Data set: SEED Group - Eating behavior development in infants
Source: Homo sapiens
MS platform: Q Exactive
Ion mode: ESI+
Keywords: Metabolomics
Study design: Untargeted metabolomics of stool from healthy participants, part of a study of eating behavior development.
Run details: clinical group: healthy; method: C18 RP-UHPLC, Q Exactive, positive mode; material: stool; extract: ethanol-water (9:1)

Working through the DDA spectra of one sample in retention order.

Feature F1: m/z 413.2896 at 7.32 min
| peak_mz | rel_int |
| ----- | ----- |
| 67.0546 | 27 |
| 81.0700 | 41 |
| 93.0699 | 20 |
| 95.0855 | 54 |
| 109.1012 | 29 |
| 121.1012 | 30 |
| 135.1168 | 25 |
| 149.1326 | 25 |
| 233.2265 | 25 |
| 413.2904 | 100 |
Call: Tentative composition C23H41O6+. Estimated probability 0.64.
Possible structures for C23H40O6 [M+H]+ (probability): 2,4-diacetyloxyheptadec-16-enyl acetate, C=CCCCCCCCCCCCC(CC(COC(C)=O)OC(C)=O)OC(C)=O 22% | something else 78%
Peaks: 67.0546 C5H7+ | 81.0700 C6H9+ | 93.0699 C7H9+ | 95.0855 C7H11+ | 109.1012 C8H13+ | 121.1012 C9H13+ | 135.1168 C10H15+ | 149.1326 C11H17+ | 233.2265 C17H29+ | 413.2904 C23H41O6+ precursor

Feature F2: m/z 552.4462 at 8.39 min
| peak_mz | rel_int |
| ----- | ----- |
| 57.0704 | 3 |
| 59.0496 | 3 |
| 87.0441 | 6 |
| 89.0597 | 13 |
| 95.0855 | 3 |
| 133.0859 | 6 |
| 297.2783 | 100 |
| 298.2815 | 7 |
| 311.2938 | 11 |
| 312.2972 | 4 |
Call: Likely formula C29H58O8 ([M+NH4]+, ion C29H62NO8+). Estimated probability 0.96.
Possible structures for C29H58O8 [M+NH4]+ (probability): CCCCCCCCCCCCCCCCC(=O)OCCOCCOCCOCCOCCOCCO (in silico) 12% | something else 88%
Peaks: 87.0441 C4H7O2+ | 297.2783 C19H37O2+

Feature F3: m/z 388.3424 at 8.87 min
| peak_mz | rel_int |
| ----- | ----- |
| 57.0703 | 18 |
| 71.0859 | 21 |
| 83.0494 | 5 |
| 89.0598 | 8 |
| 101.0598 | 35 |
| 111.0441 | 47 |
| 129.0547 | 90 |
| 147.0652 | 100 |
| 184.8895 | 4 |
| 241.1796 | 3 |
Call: Best structure, with high confidence: Di(2-ethylhexyl) adipate, CCCCC(CC)COC(=O)CCCCC(=O)OCC(CC)CCCC (C22H42O4, [M+NH4]+). Estimated probability 0.93.
Possible structures for C22H42O4 [M+NH4]+ (probability): Di(2-ethylhexyl) adipate, CCCCC(CC)COC(=O)CCCCC(=O)OCC(CC)CCCC 93% | something else 7%
Peaks: 57.0703 C4H9+ (*CCCC) | 71.0859 C5H11+ | 83.0494 C5H7O+ | 101.0598 C5H9O2+ | 111.0441 C6H7O2+ | 129.0547 C6H9O3+ | 147.0652 C6H11O4+

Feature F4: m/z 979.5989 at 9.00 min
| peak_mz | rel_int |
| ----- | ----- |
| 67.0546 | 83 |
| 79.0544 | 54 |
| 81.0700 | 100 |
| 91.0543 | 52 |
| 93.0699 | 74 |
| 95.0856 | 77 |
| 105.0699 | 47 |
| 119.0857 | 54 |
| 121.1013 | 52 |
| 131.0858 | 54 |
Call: Level 3: related to the [M+H]+ ion of Kanchanamycin A, CC1=CC=CC(C)C(C(C)CCCC=CCCCNC(N)=O)OC(=O)C=CC=CC(C)C(O)CC(O)C(C)C(O)CCC(C)C(O)CC2(O)OC(CC(OC(=O)CC(=O)O)CC(O)CC(O)CC1O)CC(O)C2O, with -C6H4 (-76.0313 Da). (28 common, 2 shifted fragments) Formula C48H86N2O18, [M+H]+. The formula is firmer than the structure.
Peaks: 67.0546 C5H7+ | 79.0544 C6H7+ | 81.0700 C6H9+ | 91.0543 C7H7+ | 93.0699 C7H9+ | 95.0856 C7H11+ | 105.0699 C8H9+ | 119.0857 C9H11+ | 121.1013 C9H13+ | 131.0858 C10H11+
